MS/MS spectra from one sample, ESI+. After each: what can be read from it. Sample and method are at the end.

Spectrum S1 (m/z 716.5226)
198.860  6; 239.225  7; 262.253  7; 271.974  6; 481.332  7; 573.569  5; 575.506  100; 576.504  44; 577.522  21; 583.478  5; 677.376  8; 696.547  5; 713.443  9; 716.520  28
Assigned ions: 577.522 C37H69O4+, 576.504 C33H71NO4P+, 575.506 C37H67O4+, 262.253 C18H32N+. Lipid: PE 34:2 (C39H74NO8P, [M+H]+). Observed at 351 s.

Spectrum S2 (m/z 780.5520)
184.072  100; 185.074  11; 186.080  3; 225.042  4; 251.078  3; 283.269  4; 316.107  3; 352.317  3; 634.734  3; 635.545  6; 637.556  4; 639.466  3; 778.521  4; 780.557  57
[M+H]+ of PC 36:5, C44H78NO8P (rule-based lipid annotation). Observed at 355 s.

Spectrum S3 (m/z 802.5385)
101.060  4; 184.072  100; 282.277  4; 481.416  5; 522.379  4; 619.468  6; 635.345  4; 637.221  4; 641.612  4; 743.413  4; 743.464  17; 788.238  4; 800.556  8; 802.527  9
The ion is C44H78NNaO8P+. Likely class: Glycerophospholipids. Another ion of the same compound would help confirm this. Observed at 360 s.

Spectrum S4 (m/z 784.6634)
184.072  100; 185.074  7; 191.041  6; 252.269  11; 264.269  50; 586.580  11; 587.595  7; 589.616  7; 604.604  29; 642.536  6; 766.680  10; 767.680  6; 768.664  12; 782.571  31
Assigned ions: 604.604 C40H78NO2+, 264.269 C18H34N+. Lipid: HexCer 18:1;O2/22:0 (C46H89NO8, [M+H]+). Double-bond positions are not determined. Observed at 402 s.

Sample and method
Source: Homo sapiens
MS platform: maXis
Title: DrugMetabolism
